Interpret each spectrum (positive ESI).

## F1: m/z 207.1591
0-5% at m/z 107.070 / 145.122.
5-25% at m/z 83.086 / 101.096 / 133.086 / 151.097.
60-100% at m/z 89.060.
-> Triethylene glycol monobutyl ether, CCCCOCCOCCOCCO; C10H22O4, [M+H]+. No standard was run. Elutes at 2.9 min.
Peak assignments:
  83.086 C6H11+ (loss of C4H12O4)
  89.060 C4H9O2+ from *CCOCCO
  101.096 C6H13O+ from *CCOCCCC
  133.086 C6H13O3+ from *CCOCCOCCO
  145.122 C8H17O2+ from *CCOCCOCCCC
  151.097 C6H15O4+ from *OCCOCCOCCO
Possible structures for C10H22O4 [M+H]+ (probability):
  Triethylene glycol monobutyl ether, CCCCOCCOCCOCCO: 0.98
  none of these: 0.02

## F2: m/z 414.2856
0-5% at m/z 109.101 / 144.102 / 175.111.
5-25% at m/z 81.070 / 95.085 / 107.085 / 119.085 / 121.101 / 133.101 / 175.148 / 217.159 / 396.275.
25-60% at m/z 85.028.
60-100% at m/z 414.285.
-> [M+H]+ of CAR 15:2;O2, C22H39NO6 (rule-based lipid annotation). Elutes at 2.9 min.
Peak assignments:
  81.070 C6H9+
  85.028 C4H5O2+
  95.085 C7H11+
  107.085 C8H11+
  109.101 C8H13+
  119.085 C9H11+
  121.101 C9H13+
  133.101 C10H13+
  144.102 C7H14NO2+
  175.111 C12H15O+
  175.148 C13H19+
  217.159 C15H21O+ (loss of C7H19NO5)
  396.275 C22H38NO5+ (loss of H2O)
  414.285 precursor

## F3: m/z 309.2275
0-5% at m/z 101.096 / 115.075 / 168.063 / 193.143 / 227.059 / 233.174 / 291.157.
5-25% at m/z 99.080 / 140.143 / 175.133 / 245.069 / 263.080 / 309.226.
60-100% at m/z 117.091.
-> Likely formula C15H32O6 ([M+H]+, ion C15H33O6+). Elutes at 2.9 min.
Peak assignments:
  99.080 C6H11O+
  115.075 C6H11O2+ (loss of C9H22O4)
  117.091 C6H13O2+ (loss of C9H20O4)
  175.133 C9H19O3+ (loss of C6H14O3)
  309.226 precursor
Possible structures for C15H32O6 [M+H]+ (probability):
  PPG (5), CC(O)COC(C)COC(C)COC(C)COC(C)CO: 0.20
  OCCCOCCCOCCCOCCCOCCCO: 0.10
  CC(O)COCC(C)OC(C)COCC(C)OC(C)CO: 0.08
  CC(O)COC(C)COCC(C)OCC(C)OCC(C)O: 0.05
  CC(O)COCC(C)OCC(C)OCC(C)OCC(C)O (in silico): 0.03
  none of these: 0.54

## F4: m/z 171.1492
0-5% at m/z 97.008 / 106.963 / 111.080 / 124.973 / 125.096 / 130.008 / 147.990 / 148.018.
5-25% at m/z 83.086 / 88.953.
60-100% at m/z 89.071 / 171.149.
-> Likely formula C9H18N2O ([M+H]+, ion C9H19N2O+). Elutes at 2.9 min.
Peak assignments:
  83.086 C6H11+ (loss of C3H8N2O)
  89.071 C3H9N2O+ (loss of C6H10)
  171.149 precursor
Possible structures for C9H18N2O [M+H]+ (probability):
  2-amino-N-cyclohexylpropanamide, CC(N)C(=O)NC1CCCCC1: 0.08
  2-(methylamino)-N-(1-methylcyclopentyl)acetamide, CNCC(=O)NC1(C)CCCC1: 0.04
  1-Cyclohexyl-3-ethylurea, CCNC(=O)NC1CCCCC1: 0.04
  none of these: 0.84

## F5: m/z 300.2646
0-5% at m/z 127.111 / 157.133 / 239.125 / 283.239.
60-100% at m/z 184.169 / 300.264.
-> Ion formula probably C16H34N3O2+. Elutes at 3.0 min.
Peak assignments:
  127.111 C8H15O+ (loss of C8H19N3O)
  184.169 C11H22NO+ (loss of C5H12N2O)
  300.264 precursor

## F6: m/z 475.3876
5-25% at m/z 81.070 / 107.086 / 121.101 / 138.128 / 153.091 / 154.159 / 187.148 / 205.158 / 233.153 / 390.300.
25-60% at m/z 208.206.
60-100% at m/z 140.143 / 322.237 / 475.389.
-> Composition C29H51N2O3+; not identified further. Elutes at 3.0 min.
Peak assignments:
  81.070 C6H9+
  107.086 C8H11+
  121.101 C9H13+
  138.128 C9H16N+
  140.143 C9H18N+
  153.091 C9H13O2+
  154.159 C10H20N+
  187.148 C14H19+
  205.158 C14H21O+
  208.206 C14H26N+
  233.153 C15H21O2+
  322.237 C19H32NO3+ (loss of C10H19N)
  390.300 C24H40NO3+ (loss of C5H11N)
  475.389 precursor
Possible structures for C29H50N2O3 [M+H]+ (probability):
  CC(C)=CCNCCCCN(CC=C(C)C)CC1C(C)=CCC2C1(C)CCC(O)C2(C)C(=O)O (in silico): 0.11
  CC(C)=CCNCCCCN(CC=C(C)C)CC1C(C(=O)O)=CCC2C(C)(C)C(O)CCC12C (in silico): 0.05
  CC(C)=CCNCCCCN(CC=C(C)C)CC1C(C)=CCC2C(C)(C)C(O)CCC12C(=O)O (in silico): 0.04
  none of these: 0.80

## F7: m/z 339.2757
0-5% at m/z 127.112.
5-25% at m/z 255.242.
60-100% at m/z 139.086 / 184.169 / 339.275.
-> Composition C18H35N4O2+; not identified further. Elutes at 3.1 min.
Peak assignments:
  127.112 C8H15O+
  139.086 C7H11N2O+
  184.169 C11H22NO+ (loss of C7H13N3O)
  255.242 C15H31N2O+ (loss of C3H4N2O)
  339.275 precursor

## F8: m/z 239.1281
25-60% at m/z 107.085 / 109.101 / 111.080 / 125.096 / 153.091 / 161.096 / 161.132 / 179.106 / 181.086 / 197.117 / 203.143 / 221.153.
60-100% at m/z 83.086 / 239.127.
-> Composition C13H19O4+; not identified further. Elutes at 3.1 min.
Peak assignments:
  83.086 C6H11+ (loss of C7H8O4)
  107.085 C8H11+ (loss of C5H8O4)
  109.101 C8H13+ (loss of C5H6O4)
  111.080 C7H11O+ (loss of C6H8O3)
  125.096 C8H13O+ (loss of C5H6O3)
  153.091 C9H13O2+ (loss of C4H6O2)
  161.096 C11H13O+ (loss of C2H6O3)
  161.132 C12H17+ (loss of CH2O4)
  179.106 C11H15O2+ (loss of C2H4O2)
  181.086 C10H13O3+ (loss of C3H6O)
  197.117 C11H17O3+ (loss of C2H2O)
  239.127 precursor

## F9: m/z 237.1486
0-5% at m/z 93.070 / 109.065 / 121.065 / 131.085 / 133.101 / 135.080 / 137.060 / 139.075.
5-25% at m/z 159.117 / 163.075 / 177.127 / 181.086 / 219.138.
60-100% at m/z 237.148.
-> Composition C14H21O3+; not identified further. Elutes at 3.2 min.
Peak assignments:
  93.070 C7H9+ (loss of C7H12O3)
  109.065 C7H9O+ (loss of C7H12O2)
  121.065 C8H9O+ (loss of C6H12O2)
  131.085 C10H11+ (loss of C4H10O3)
  133.101 C10H13+ (loss of C4H8O3)
  135.080 C9H11O+ (loss of C5H10O2)
  137.060 C8H9O2+ (loss of C6H12O)
  139.075 C8H11O2+ (loss of C6H10O)
  159.117 C12H15+ (loss of C2H6O3)
  163.075 C10H11O2+ (loss of C4H10O)
  177.127 C12H17O+ (loss of C2H4O2)
  181.086 C10H13O3+ (loss of C4H8)
  219.138 C14H19O2+ (loss of H2O)
  237.148 precursor

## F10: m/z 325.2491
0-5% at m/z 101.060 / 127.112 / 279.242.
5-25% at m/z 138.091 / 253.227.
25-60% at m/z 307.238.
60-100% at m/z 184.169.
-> Composition C18H33N2O3+; not identified further. Elutes at 3.2 min.
Peak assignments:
  138.091 C8H12NO+ (loss of C10H21NO2)
  184.169 C11H22NO+ (loss of C7H11NO2)
  253.227 C15H29N2O+ (loss of C3H4O2)
  307.238 C18H31N2O2+ (loss of H2O)

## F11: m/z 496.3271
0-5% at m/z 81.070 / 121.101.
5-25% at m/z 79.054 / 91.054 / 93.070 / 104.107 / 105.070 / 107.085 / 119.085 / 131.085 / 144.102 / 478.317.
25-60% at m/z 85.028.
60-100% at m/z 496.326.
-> Likely formula C27H45NO7 ([M+H]+, ion C27H46NO7+). Elutes at 3.2 min.
Peak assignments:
  79.054 C6H7+
  81.070 C6H9+
  85.028 C4H5O2+
  91.054 C7H7+
  93.070 C7H9+
  104.107 C5H14NO+
  105.070 C8H9+
  107.085 C8H11+
  119.085 C9H11+
  121.101 C9H13+
  131.085 C10H11+
  144.102 C7H14NO2+
  478.317 C27H44NO6+ (loss of H2O)
  496.326 precursor

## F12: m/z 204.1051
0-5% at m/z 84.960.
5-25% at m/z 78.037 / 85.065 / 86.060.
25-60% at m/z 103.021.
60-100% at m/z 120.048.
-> Likely formula C9H17NO2S ([M+H]+, ion C9H18NO2S+). Elutes at 3.2 min.
Peak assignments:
  78.037 C2H8NS+ (loss of C7H10O2)
  85.065 C5H9O+ (loss of C4H9NOS)
  86.060 C4H8NO+ (loss of C5H10OS)
  103.021 C4H7OS+ (loss of C5H11NO)
  120.048 C4H10NOS+ (loss of C5H8O)
Possible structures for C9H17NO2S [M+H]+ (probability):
  CC(=O)CC(C)SCCNC(C)=O (in silico): 0.07
  S-(2-acetamidoethyl) pentanethioate, CCCCC(=O)SCCNC(C)=O (in silico): 0.05
  none of these: 0.88

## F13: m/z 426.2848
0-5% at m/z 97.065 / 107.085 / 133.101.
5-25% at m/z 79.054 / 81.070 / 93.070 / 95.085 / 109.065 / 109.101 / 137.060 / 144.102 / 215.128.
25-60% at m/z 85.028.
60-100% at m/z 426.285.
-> CAR 16:3;O2, C23H39NO6, [M+H]+; acylcarnitine by its class-specific fragments. Elutes at 3.3 min.
Peak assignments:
  79.054 C6H7+
  81.070 C6H9+
  85.028 C4H5O2+
  93.070 C7H9+
  95.085 C7H11+
  97.065 C6H9O+
  107.085 C8H11+
  109.065 C7H9O+
  109.101 C8H13+
  133.101 C10H13+
  137.060 C8H9O2+
  144.102 C7H14NO2+
  215.128 C11H19O4+
  426.285 precursor

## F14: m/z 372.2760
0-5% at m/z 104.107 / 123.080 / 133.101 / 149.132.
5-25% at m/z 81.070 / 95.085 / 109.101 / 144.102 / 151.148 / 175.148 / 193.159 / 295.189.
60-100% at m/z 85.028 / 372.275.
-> Level 3: CAR 13:1;O | C20H37NO5 | [M+H]+. Elutes at 3.3 min.
Peak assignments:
  81.070 C6H9+
  85.028 C4H5O2+
  95.085 C7H11+
  104.107 C5H14NO+
  109.101 C8H13+
  133.101 C10H13+
  144.102 C7H14NO2+
  149.132 C11H17+
  151.148 C11H19+
  175.148 C13H19+ (loss of C7H19NO5)
  193.159 C13H21O+ (loss of C7H17NO4)
  295.189 C17H27O4+ (loss of C3H11NO)
  372.275 precursor

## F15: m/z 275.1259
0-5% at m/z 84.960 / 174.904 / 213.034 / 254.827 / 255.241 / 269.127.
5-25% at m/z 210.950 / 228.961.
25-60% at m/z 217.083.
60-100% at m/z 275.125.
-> Composition C14H20NaO4+; not identified further. Elutes at 3.3 min.
Peak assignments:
  217.083 C11H14NaO3+ (loss of C3H6O)
  275.125 precursor

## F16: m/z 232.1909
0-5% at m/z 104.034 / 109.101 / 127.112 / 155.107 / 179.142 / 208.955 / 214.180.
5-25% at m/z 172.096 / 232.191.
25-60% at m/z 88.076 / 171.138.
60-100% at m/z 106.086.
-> Composition C12H26NO3+; not identified further. Elutes at 3.3 min.
Peak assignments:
  88.076 C4H10NO+ (loss of C8H16O2)
  104.034 C3H6NO3+ (loss of C9H20)
  106.086 C4H12NO2+ (loss of C8H14O)
  171.138 C10H19O2+ (loss of C2H7NO)
  214.180 C12H24NO2+ (loss of H2O)
  232.191 precursor

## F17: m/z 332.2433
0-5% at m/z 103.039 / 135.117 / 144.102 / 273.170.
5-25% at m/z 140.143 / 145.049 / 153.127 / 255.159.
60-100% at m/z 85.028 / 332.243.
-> acylcarnitine; CAR 10:0;O; C17H33NO5; [M+H]+. Elutes at 3.3 min.
Peak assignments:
  85.028 C4H5O2+
  103.039 C4H7O3+
  135.117 C10H15+ (loss of C7H19NO5)
  140.143 C9H18N+ (loss of C8H16O5)
  144.102 C7H14NO2+ (loss of C10H20O3)
  145.049 C6H9O4+ (loss of C11H25NO)
  153.127 C10H17O+ (loss of C7H17NO4)
  255.159 C14H23O4+ (loss of C3H11NO)
  332.243 precursor

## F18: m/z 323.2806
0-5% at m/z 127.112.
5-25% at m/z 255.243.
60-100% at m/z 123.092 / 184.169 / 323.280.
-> Likely formula C18H34N4O ([M+H]+, ion C18H35N4O+). Elutes at 3.3 min.
Peak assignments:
  123.092 C7H11N2+
  127.112 C8H15O+ (loss of C10H20N4)
  184.169 C11H22NO+ (loss of C7H13N3)
  255.243 C15H31N2O+ (loss of C3H4N2)
  323.280 precursor

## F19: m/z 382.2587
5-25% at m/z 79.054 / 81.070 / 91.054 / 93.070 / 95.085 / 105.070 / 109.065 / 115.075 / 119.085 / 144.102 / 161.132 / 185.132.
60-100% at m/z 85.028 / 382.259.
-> Fragments are those of a acylcarnitine. Mass fits CAR 14:3;O, C21H35NO5, as [M+H]+. Elutes at 3.3 min.
Peak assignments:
  79.054 C6H7+
  81.070 C6H9+
  85.028 C4H5O2+
  91.054 C7H7+
  93.070 C7H9+
  95.085 C7H11+
  105.070 C8H9+
  109.065 C7H9O+
  115.075 C6H11O2+
  119.085 C9H11+
  144.102 C7H14NO2+
  161.132 C12H17+
  185.132 C14H17+ (loss of C7H19NO5)
  382.259 precursor

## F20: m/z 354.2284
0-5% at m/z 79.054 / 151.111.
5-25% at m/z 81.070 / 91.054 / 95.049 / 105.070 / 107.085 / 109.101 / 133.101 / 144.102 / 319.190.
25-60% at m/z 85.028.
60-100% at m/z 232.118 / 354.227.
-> [M+H]+ of CAR 12:3;O, C19H31NO5 (rule-based lipid annotation). Elutes at 3.3 min.
Peak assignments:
  79.054 C6H7+
  81.070 C6H9+
  85.028 C4H5O2+
  91.054 C7H7+
  95.049 C6H7O+
  105.070 C8H9+
  107.085 C8H11+
  109.101 C8H13+
  133.101 C10H13+
  144.102 C7H14NO2+
  151.111 C10H15O+
  232.118 C10H18NO5+ (loss of C9H14)
  319.190 C19H27O4+ (loss of H2O + NH3)
  354.227 precursor

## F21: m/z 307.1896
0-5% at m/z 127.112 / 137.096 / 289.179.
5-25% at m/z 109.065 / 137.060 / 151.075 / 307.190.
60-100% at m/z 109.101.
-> Composition C18H27O4+; not identified further. Elutes at 3.4 min.
Peak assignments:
  109.065 C7H9O+ (loss of C11H18O3)
  109.101 C8H13+ (loss of C10H14O4)
  127.112 C8H15O+ (loss of C10H12O3)
  137.060 C8H9O2+ (loss of C10H18O2)
  151.075 C9H11O2+ (loss of C9H16O2)
  289.179 C18H25O3+ (loss of H2O)
  307.190 precursor

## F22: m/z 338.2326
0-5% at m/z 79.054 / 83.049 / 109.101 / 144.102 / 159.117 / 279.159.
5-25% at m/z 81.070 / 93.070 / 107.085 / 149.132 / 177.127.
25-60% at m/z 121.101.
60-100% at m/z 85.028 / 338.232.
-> acylcarnitine; CAR 12:3; C19H31NO4; [M+H]+. The chain is known only by its carbons and double bonds. Elutes at 3.4 min.
Peak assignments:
  81.070 C6H9+
  85.028 C4H5O2+
  93.070 C7H9+
  107.085 C8H11+
  121.101 C9H13+
  149.132 C11H17+ (loss of C8H15NO4)
  159.117 C12H15+ (loss of C7H17NO4)
  177.127 C12H17O+ (loss of C7H15NO3)
  279.159 C16H23O4+ (loss of C3H9N)
  338.232 precursor

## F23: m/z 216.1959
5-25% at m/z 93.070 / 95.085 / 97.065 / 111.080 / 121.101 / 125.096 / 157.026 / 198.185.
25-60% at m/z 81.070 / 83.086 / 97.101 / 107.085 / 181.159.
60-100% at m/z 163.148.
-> Composition C12H26NO2+; not identified further. Elutes at 3.4 min.
Peak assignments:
  81.070 C6H9+ (loss of C6H17NO2)
  83.086 C6H11+ (loss of C6H15NO2)
  93.070 C7H9+ (loss of C5H17NO2)
  95.085 C7H11+ (loss of C5H15NO2)
  97.065 C6H9O+ (loss of C6H17NO)
  97.101 C7H13+ (loss of C5H13NO2)
  107.085 C8H11+ (loss of C4H15NO2)
  111.080 C7H11O+ (loss of C5H15NO)
  121.101 C9H13+ (loss of C3H13NO2)
  163.148 C12H19+ (loss of 2 H2O + NH3)
  181.159 C12H21O+ (loss of H2O + NH3)
  198.185 C12H24NO+ (loss of H2O)

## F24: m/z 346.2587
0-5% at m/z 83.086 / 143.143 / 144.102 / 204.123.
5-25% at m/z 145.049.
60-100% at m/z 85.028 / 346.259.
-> Fragments are those of a acylcarnitine. Mass fits CAR 11:0;O, C18H35NO5, as [M+H]+. Only the carbons, unsaturation and extra oxygens of the chain are known. Elutes at 3.4 min.
Peak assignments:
  85.028 C4H5O2+
  143.143 C9H19O+
  144.102 C7H14NO2+
  145.049 C6H9O4+
  346.259 precursor

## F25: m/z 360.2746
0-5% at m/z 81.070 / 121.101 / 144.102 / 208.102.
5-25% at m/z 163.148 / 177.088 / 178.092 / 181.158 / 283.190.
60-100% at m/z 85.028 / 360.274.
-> CAR 12:0;O, C19H37NO5, [M+H]+; acylcarnitine by its class-specific fragments. Elutes at 3.4 min.
Peak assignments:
  85.028 C4H5O2+
  163.148 C12H19+ (loss of C7H19NO5)
  181.158 C12H21O+ (loss of C7H17NO4)
  283.190 C16H27O4+ (loss of C3H11NO)
  360.274 precursor

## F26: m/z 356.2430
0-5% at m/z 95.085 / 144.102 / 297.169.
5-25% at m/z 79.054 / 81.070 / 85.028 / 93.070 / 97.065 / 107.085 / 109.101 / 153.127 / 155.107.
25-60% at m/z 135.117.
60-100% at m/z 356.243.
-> acylcarnitine; CAR 12:2;O; C19H33NO5; [M+H]+. Elutes at 3.4 min.
Peak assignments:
  79.054 C6H7+
  81.070 C6H9+
  85.028 C4H5O2+
  93.070 C7H9+
  95.085 C7H11+
  97.065 C6H9O+
  107.085 C8H11+
  109.101 C8H13+
  135.117 C10H15+
  144.102 C7H14NO2+
  153.127 C10H17O+
  155.107 C9H15O2+
  297.169 C16H25O5+ (loss of C3H9N)
  356.243 precursor

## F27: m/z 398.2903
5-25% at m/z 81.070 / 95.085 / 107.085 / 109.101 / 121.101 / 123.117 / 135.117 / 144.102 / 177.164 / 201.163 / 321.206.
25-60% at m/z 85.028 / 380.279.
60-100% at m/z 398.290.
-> CAR 15:2;O, C22H39NO5, [M+H]+; acylcarnitine by its class-specific fragments. The places of the oxygens and of any double bond are not determined. Elutes at 3.4 min.
Peak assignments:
  81.070 C6H9+
  85.028 C4H5O2+
  95.085 C7H11+
  107.085 C8H11+
  109.101 C8H13+
  121.101 C9H13+
  123.117 C9H15+
  135.117 C10H15+
  144.102 C7H14NO2+
  177.164 C13H21+
  201.163 C15H21+ (loss of C7H19NO5)
  321.206 C19H29O4+ (loss of C3H11NO)
  380.279 C22H38NO4+ (loss of H2O)
  398.290 precursor

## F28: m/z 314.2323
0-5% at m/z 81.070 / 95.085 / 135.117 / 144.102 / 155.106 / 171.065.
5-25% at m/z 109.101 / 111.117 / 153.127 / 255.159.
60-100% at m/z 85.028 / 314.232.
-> Level 3: CAR 10:1 | C17H31NO4 | [M+H]+. Elutes at 3.5 min.
Peak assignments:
  85.028 C4H5O2+
  109.101 C8H13+
  111.117 C8H15+
  135.117 C10H15+ (loss of C7H17NO4)
  153.127 C10H17O+ (loss of C7H15NO3)
  171.065 C8H11O4+ (loss of C9H21N)
  255.159 C14H23O4+ (loss of C3H9N)
  314.232 precursor

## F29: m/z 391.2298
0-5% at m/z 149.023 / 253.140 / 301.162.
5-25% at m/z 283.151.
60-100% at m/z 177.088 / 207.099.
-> C15H30N6O6, seen as [M+H]+. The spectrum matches Hexa(methoxymethyl)melamine, n1c(N(COC)COC)nc(N(COC)COC)nc1N(COC)COC (MSI level 2). Elutes at 3.5 min.
Peak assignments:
  177.088 C7H9N6+
  207.099 C8H11N6O+ (loss of C7H20O5)
  253.140 C9H21N2O6+ (loss of C6H10N4)
  283.151 C13H21N3O4+•
  301.162 C11H21N6O4+ (loss of C4H10O2)

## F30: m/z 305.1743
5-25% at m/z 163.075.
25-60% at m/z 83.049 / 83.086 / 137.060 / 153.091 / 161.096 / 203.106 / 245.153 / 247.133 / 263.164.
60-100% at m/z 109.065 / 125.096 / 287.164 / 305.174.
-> Composition C18H25O4+; not identified further. Elutes at 3.5 min.
Peak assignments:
  83.049 C5H7O+
  83.086 C6H11+
  109.065 C7H9O+ (loss of C11H16O3)
  125.096 C8H13O+ (loss of C10H12O3)
  137.060 C8H9O2+ (loss of C10H16O2)
  153.091 C9H13O2+ (loss of C9H12O2)
  161.096 C11H13O+ (loss of C7H12O3)
  163.075 C10H11O2+ (loss of C8H14O2)
  203.106 C13H15O2+ (loss of C5H10O2)
  245.153 C16H21O2+ (loss of C2H4O2)
  247.133 C15H19O3+ (loss of C3H6O)
  263.164 C16H23O3+ (loss of C2H2O)
  287.164 C18H23O3+ (loss of H2O)
  305.174 precursor

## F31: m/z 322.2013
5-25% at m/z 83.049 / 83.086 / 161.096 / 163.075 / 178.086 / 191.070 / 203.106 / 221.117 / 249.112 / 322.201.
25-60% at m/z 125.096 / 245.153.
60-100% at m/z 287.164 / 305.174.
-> Likely formula C18H24O4 ([M+NH4]+, ion C18H28NO4+). Elutes at 3.5 min.
Peak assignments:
  83.049 C5H7O+
  83.086 C6H11+
  125.096 C8H13O+ (loss of C10H15NO3)
  161.096 C11H13O+ (loss of C7H15NO3)
  163.075 C10H11O2+ (loss of C8H17NO2)
  178.086 C10H12NO2+ (loss of C8H16O2)
  191.070 C11H11O3+ (loss of C7H17NO)
  203.106 C13H15O2+ (loss of C5H13NO2)
  221.117 C13H17O3+ (loss of C5H11NO)
  245.153 C16H21O2+ (loss of C2H7NO2)
  249.112 C14H17O4+ (loss of C4H11N)
  287.164 C18H23O3+ (loss of H2O + NH3)
  305.174 C18H25O4+ (loss of NH3)
  322.201 precursor

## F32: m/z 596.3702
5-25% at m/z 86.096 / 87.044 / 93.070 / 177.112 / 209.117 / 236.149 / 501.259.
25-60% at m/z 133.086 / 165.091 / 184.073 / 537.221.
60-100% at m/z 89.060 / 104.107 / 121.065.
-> Fragments are those of a lysophosphatidylcholine. Mass fits LPC 24:6, C32H54NO7P, as [M+H]+. Elutes at 3.5 min.
Peak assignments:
  86.096 C5H12N+
  87.044 C4H7O2+
  93.070 C7H9+
  104.107 C5H14NO+
  121.065 C8H9O+
  165.091 C10H13O2+
  184.073 C5H15NO4P+
  209.117 C12H17O3+

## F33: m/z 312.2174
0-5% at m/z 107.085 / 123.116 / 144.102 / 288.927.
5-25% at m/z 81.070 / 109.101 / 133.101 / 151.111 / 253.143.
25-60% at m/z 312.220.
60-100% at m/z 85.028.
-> Lipid: CAR 10:2 (C17H29NO4, [M+H]+). The chain is known only by its carbons and double bonds. Elutes at 3.5 min.
Peak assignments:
  81.070 C6H9+
  85.028 C4H5O2+
  107.085 C8H11+
  109.101 C8H13+
  133.101 C10H13+ (loss of C7H17NO4)
  151.111 C10H15O+ (loss of C7H15NO3)
  253.143 C14H21O4+ (loss of C3H9N)
  312.220 precursor

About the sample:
Species: Tunicata
Instrument: Q Exactive
Preparation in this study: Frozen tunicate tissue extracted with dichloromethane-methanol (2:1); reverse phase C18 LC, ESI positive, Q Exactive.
Strain: Didemnum sp 006 RSA SPN Brightorangecrust
Material: tunicate tissue
Extract: dichloromethane-methanol (2:1)
Method: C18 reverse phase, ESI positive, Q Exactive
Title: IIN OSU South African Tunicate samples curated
